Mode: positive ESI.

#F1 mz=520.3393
86.0964	7	C5H12N+
99.0441	4
105.0334	8	C7H5O+
124.9998	3
149.0596	84	C9H9O2+
150.0629	5
184.0732	100	C5H15NO4P+
193.0860	13	C11H13O3+
293.1017	4
337.1277	5
520.3415	6	C26H51NO7P+ (precursor)
-> Likely formula C26H50NO7P ([M+H]+, ion C26H51NO7P+). Confidence 0.90. Retention time: 369 s.

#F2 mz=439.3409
55.0545	4	C4H7+
57.0702	53	C4H9+
67.0544	10	C5H7+
69.0700	11	C5H9+
71.0492	84	C4H7O+
71.0856	49	C5H11+
81.0699	19	C6H9+
83.0854	15	C6H11+
85.1011	33	C6H13+
89.0597	30
93.0699	4	C7H9+
95.0855	27	C7H11+
97.1012	13	C7H13+
99.0440	61	C5H7O2+
99.1169	4	C7H15+
109.1012	16	C8H13+
111.1166	6	C8H15+
117.0545	7	C5H9O3+
123.1168	10	C9H15+
133.0859	23
177.1121	8
239.1489	9
267.2680	5	C18H35O+
279.2314	6	C18H31O2+
395.3159	10	C24H43O4+ (C2H4O lost)
421.3526	11
422.3540	4
439.3419	100	C26H47O5+ (precursor)
-> The ion is C26H47O5+. Confidence 0.97. Retention time: 429 s.

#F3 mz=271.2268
55.0545	29	C4H7+
57.0702	42	C4H9+
67.0543	33	C5H7+
69.0699	79	C5H9+
71.0492	18	C4H7O+
71.0855	31	C5H11+
81.0698	74	C6H9+
83.0854	77	C6H11+
85.0648	18	C5H9O+
93.0698	23	C7H9+
95.0854	100	C7H11+
97.1011	60	C7H13+
99.0804	19	C6H11O+
107.0853	29	C8H11+
109.1010	74	C8H13+
111.1168	32	C8H15+
119.0857	27
121.1011	35
123.1165	29	C9H15+
133.1010	29	C10H13+
135.1169	32	C10H15+
137.1326	19	C10H17+
147.1166	22	C11H15+
161.1324	29
165.1274	18
217.1946	89	C16H25+ (3 H2O lost)
235.2053	58	C16H27O+ (2 H2O lost)
271.2272	41	C16H31O3+ (precursor)
-> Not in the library, but it fragments like 12-Hydroxy lauric acid (O=C(O)CCCCCCCCCCCO) offset by +54.0470 = +C4H6. 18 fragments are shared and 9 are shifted. Ion C16H31O3+, neutral C16H30O3. The formula is firmer than the structure. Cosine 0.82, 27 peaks. Retention time: 383 s.

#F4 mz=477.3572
57.0702	24	C4H9+
67.0543	8	C5H7+
69.0699	7	C5H9+
71.0855	23	C5H11+
79.0542	29	C6H7+
81.0335	14	C5H5O+
81.0699	21	C6H9+
83.0855	8	C6H11+
85.1012	14	C6H13+
86.0964	4
91.0540	7	C7H7+
93.0701	4
95.0491	4
95.0855	18	C7H11+
97.1011	9	C7H13+
109.0648	21	C7H9O+
109.1012	11	C8H13+
111.1167	3
123.1168	6	C9H15+
137.0597	100	C8H9O2+
138.0630	3
184.0734	16	C9H12O4+•
193.0853	5	C11H13O3+
341.3046	8	C21H41O3+
477.3574	47	C29H49O5+ (precursor)
-> Formula only (level 4): ion C29H49O5+; adduct uncertain. Retention time: 422 s.

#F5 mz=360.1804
105.0335	27	C7H5O+
163.0752	100	C10H11O2+
164.0788	5
-> The ion is C20H26NO5+. Confidence 0.92. Retention time: 394 s.

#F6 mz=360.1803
105.0334	33	C7H5O+
129.0180	4	C5H5O4+
163.0752	100	C10H11O2+
164.0784	6
-> The ion is C20H26NO5+. Class: Benzene and substituted derivatives. Confidence 0.92. Retention time: 415 s.

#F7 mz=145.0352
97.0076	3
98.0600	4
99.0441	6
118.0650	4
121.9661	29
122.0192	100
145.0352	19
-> No annotation. Retention time: 250 s.

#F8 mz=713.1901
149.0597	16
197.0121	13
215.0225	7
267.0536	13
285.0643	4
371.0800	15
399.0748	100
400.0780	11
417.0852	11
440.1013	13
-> No annotation. Retention time: 360 s.

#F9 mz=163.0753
80.9450	3
105.0335	100	C7H5O+ (C3H6O lost)
106.0368	5
116.9661	10
131.0491	13	C9H7O+ (CH4O lost)
139.9821	46
140.0298	26
140.9821	3
163.0752	47	C10H11O2+ (precursor)
-> The ion is C10H11O2+. Confidence 0.94. Retention time: 262 s.

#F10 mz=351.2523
55.0545	17	C4H7+
67.0544	32	C5H7+
69.0700	23	C5H9+
71.0855	76	C5H11+
79.0542	29	C6H7+
81.0699	59	C6H9+
83.0854	17	C6H11+
93.0698	52	C7H9+
95.0855	58	C7H11+
99.0804	67	C6H11O+
107.0853	37	C8H11+
109.1015	24	C8H13+
119.0857	16	C9H11+
121.1010	35
133.1013	27	C10H13+
135.1167	47	C10H15+
147.1169	21	C11H15+
149.1324	21	C11H17+
151.1117	40	C10H15O+
161.1321	16	C12H17+
163.1116	16	C11H15O+
179.1429	100	C12H19O+
277.2164	54	C18H29O2+ (C3H6O2 lost)
292.2261	31
293.2108	18	C18H29O3+ (C3H6O lost)
310.2373	20
333.2787	18
351.2526	70	C21H35O4+ (precursor)
-> The ion is C21H35O4+. Confidence 1.00. Retention time: 375 s.

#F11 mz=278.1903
57.0701	3	C4H9+
58.0654	2	C3H8N+
81.0699	3	C6H9+
84.0807	5	C5H10N+
91.0541	21	C7H7+
93.0699	2	C7H9+
95.0854	2	C7H11+
105.0699	19	C8H9+
109.0646	2
109.1013	2	C8H13+
117.0698	16	C9H9+
121.1010	2
124.0868	3
129.0698	2	C10H9+
133.1013	2	C10H13+
135.1171	2	C10H15+
149.0232	17
149.1326	2	C11H17+
155.0856	5	C12H11+
156.0112	3
179.0851	2	C14H11+ (C6H13N lost)
191.0855	8	C15H11+ (C5H13N lost)
204.0437	6
205.1016	3	C16H13+ (C4H11N lost)
218.1084	3	C17H14+•
233.1324	32	C18H17+ (C2H7N lost)
234.1358	4
278.1900	100	C20H24N+ (precursor)
-> The ion is C20H24N+. Confidence 1.00. Retention time: 275 s.

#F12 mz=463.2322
85.0284	5	C4H5O2+
99.0439	5	C5H7O2+
103.0391	4	C4H7O3+
107.0491	100	C7H7O+
121.0649	7	C8H9O+
125.0962	5	C8H13O+
131.0491	30	C9H7O+
133.0648	19	C9H9O+
145.0647	8	C10H9O+
147.0803	15	C10H11O+
159.0801	8	C11H11O+
161.0957	5	C11H13O+
171.0800	6	C12H11O+
173.0597	28	C11H9O2+
173.0958	13	C12H13O+
185.0956	5	C13H13O+
187.1116	28	C13H15O+
189.1272	15	C13H17O+
197.0595	6	C13H9O2+
213.1275	11	C15H17O+
283.1695	9	C19H23O2+
307.1697	32
319.1681	8	C22H23O2+
331.1679	7	C23H23O2+
349.1794	30	C23H25O3+
350.1815	4
373.1797	11	C25H25O3+ (H10O5 lost)
391.1890	6	C25H27O4+ (H8O4 lost)
-> Likely formula C25H34O8 ([M+H]+, ion C25H35O8+). Confidence 0.96. Retention time: 243 s.
Ranked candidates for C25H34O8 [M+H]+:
OCC1OC(OC(CCCCc2ccc(O)cc2)CCc2ccc(O)cc2)C(O)C(O)C1O, p=10%
none of these, p=90%

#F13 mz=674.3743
55.0545	6	C4H7+
67.0543	7	C5H7+
81.0699	6	C6H9+
83.0855	9	C6H11+
93.0700	7	C7H9+
95.0856	7	C7H11+
97.1012	25	C7H13+
107.0855	13	C8H11+
109.1011	6	C8H13+
121.1010	6
125.0960	41	C8H13O+
133.1012	10	C10H13+
153.0908	9	C9H13O2+
161.0964	8	C11H13O+
171.1014	6	C9H15O3+
189.1121	47	C9H17O4+
225.1114	8	C12H17O4+
227.1277	100	C12H19O4+
228.1307	7
245.1384	8	C12H21O5+
397.2223	25	C21H33O7+
415.2321	23	C21H35O8+
451.2323	14	C24H35O8+
469.2427	44	C24H37O9+
470.2473	6
621.3237	12
639.3356	17	C33H51O12+ (H2O + NH3 lost)
674.3720	7	C33H56NO13+ (precursor)
-> The ion is C33H56NO13+. This ion alone may not settle the call. Confidence 0.90. Retention time: 357 s.

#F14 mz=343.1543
57.0701	3
81.0698	3
95.0855	4	C7H11+
105.0334	52	C7H5O+
109.1011	4
163.0752	100	C10H11O2+
164.0789	7
240.2322	4
-> The ion is C20H23O5+. Class: Benzene and substituted derivatives. Confidence 1.00. Retention time: 425 s.

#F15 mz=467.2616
99.0441	3	C5H7O2+
123.0414	4	C5H8NaO2+
125.0962	3	C8H13O+
140.0681	3
151.0747	2	C9H11O2+
165.0893	3	C8H14NaO2+
189.1125	2	C9H17O4+
195.0997	2	C9H16NaO3+
207.0993	2	C10H16NaO3+
211.0943	2	C9H16NaO4+
223.1303	2	C11H20NaO3+
225.1102	2	C10H18NaO4+
245.1384	3	C12H21O5+
251.1254	6	C12H20NaO4+
265.1409	7	C13H22NaO4+
267.1210	3	C12H20NaO5+
267.1546	2
295.1529	2	C16H23O5+
307.1520	3	C15H24NaO5+
309.1664	4	C15H26NaO5+
325.1619	4	C15H26NaO6+
351.1779	12	C17H28NaO6+
365.1924	2	C18H30NaO6+
367.2101	3
391.2096	4	C20H32NaO6+ (C3H8O2 lost)
409.2206	8
449.2517	9	C23H38NaO7+ (H2O lost)
467.2617	100	C23H40NaO8+ (precursor)
-> Likely formula C23H40O8 ([M+Na]+, ion C23H40NaO8+). Confidence 0.94. Retention time: 249 s.

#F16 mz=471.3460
69.0699	19	C5H9+
71.0491	14	C4H7O+
71.0855	20	C5H11+
81.0699	22	C6H9+
83.0855	25	C6H11+
93.0698	27	C7H9+
95.0855	36	C7H11+
107.0854	42	C8H11+
109.1011	34	C8H13+
121.1010	27
123.1171	15	C9H15+
125.0960	18	C8H13O+
135.0802	13	C9H11O+
135.1168	15	C10H15+
137.1324	28	C10H17+
147.1163	13	C11H15+
155.1428	46	C10H19O+
175.1116	15	C12H15O+
247.1694	13	C16H23O2+
259.1696	13	C17H23O2+
275.1636	24	C17H23O3+
299.2010	14	C20H27O2+
353.2470	24	C24H33O2+
425.3408	13	C29H45O2+ (CH2O2 lost)
435.3268	25	C30H43O2+ (2 H2O lost)
453.3363	100	C30H45O3+ (H2O lost)
454.3399	22
471.3455	77	C30H47O4+ (precursor)
-> The ion is C30H47O4+. Confidence 1.00. Retention time: 367 s.

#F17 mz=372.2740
69.0699	12	C5H9+
74.0965	16
83.0854	16	C6H11+
89.0595	11
95.0854	16	C7H11+
97.0647	12	C6H9O+
99.0440	35	C5H7O2+
109.0649	18	C7H9O+
109.1009	11	C8H13+
111.0803	14	C7H11O+
123.0804	17	C8H11O+
125.0961	14	C8H13O+
127.0756	16	C7H11O2+
133.1014	12	C10H13+
135.0803	26	C9H11O+
137.0597	12	C8H9O2+
143.0703	15	C7H11O3+
145.1010	11	C11H13+
147.1167	25	C11H15+
167.0697	16	C9H11O3+
215.1428	20
273.1848	65	C18H25O2+ (C2H13NO3 lost)
291.1949	100	C18H27O3+ (C2H11NO2 lost)
309.1689	20
309.2056	16	C18H29O4+ (C2H9NO lost)
343.1167	26
344.1758	54
345.1771	12
-> Likely formula C20H34O5 ([M+NH4]+, ion C20H38NO5+). Confidence 0.91. Retention time: 240 s.

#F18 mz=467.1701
81.0699	6	C6H9+
86.0963	4
93.0699	5	C7H9+
95.0855	11	C7H11+
99.0440	6	C5H7O2+
104.1071	16
107.0856	5	C8H11+
111.0803	5	C7H11O+
123.0416	6
125.0958	5	C8H13O+
133.1010	5	C10H13+
143.0860	7	C11H11+
145.1014	4	C11H13+
171.0801	25	C12H11O+
174.0679	7
175.0754	13	C11H11O2+
184.0733	19	C9H12O4+•
189.0910	12	C12H13O2+
201.0911	23	C13H13O2+
203.1066	100	C13H15O2+
204.1091	5
207.0651	52	C11H11O4+
219.1015	47	C13H15O3+
220.1047	4
247.0599	6	C13H11O5+
426.3193	5
449.3037	4
450.2952	4
-> The ion is best explained as C26H27O8+. Retention time: 351 s.

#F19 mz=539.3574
55.0546	21	C4H7+
59.0494	16	C3H7O+
67.0543	27	C5H7+
69.0699	20	C5H9+
79.0542	17	C6H7+
81.0698	31	C6H9+
83.0856	38	C6H11+
93.0699	26	C7H9+
95.0855	20	C7H11+
97.1012	71	C7H13+
107.0854	41	C8H11+
109.1012	26	C8H13+
121.1013	16
125.0598	28	C7H9O2+
125.0960	94	C8H13O+
135.0802	15	C9H11O+
139.0753	38	C8H11O2+
143.1062	15	C8H15O2+
151.1118	17	C10H15O+
153.0909	67	C9H13O2+
175.0964	16	C8H15O4+
189.1120	69	C9H17O4+
227.1276	100	C12H19O4+
245.1380	33	C12H21O5+
277.2167	37	C18H29O2+
351.1798	17	C19H27O6+
521.2849	19
521.3490	25	C30H49O7+ (H2O lost)
-> Level 4: C30H51O8+. Retention time: 325 s.

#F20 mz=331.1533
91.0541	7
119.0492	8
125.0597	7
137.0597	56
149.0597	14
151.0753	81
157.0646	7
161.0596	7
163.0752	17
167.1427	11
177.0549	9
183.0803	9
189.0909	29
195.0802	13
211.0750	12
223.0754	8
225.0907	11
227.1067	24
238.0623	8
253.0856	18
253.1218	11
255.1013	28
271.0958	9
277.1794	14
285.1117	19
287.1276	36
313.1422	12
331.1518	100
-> Not annotated. Retention time: 228 s.

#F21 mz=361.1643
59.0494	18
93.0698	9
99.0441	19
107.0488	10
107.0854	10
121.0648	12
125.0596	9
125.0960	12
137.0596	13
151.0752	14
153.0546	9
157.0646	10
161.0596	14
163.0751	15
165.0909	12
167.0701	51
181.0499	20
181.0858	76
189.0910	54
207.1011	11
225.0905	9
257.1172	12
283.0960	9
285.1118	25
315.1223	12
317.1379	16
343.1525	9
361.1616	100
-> Unassigned. Retention time: 227 s.

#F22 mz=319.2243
70.0409	1
71.0857	1	C5H11+
81.0701	1	C6H9+
95.0858	2	C7H11+
107.0856	1	C8H11+
109.1011	1	C8H13+
113.0599	1	C6H9O2+
119.0854	1	C9H11+
121.1013	1
135.0802	1	C9H11O+
135.1171	1	C10H15+
145.0646	1
147.1167	1	C11H15+
151.1123	1	C10H15O+
155.0600	1
179.1065	1	C11H15O2+
277.1777	1	C15H26NaO3+ (C3H6 lost)
301.1792	1
319.2244	100	C18H32NaO3+ (precursor)
-> The ion is C18H32NaO3+. This ion alone may not settle the call. Confidence 0.98. Retention time: 322 s.

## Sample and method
MS platform: Q Exactive
Study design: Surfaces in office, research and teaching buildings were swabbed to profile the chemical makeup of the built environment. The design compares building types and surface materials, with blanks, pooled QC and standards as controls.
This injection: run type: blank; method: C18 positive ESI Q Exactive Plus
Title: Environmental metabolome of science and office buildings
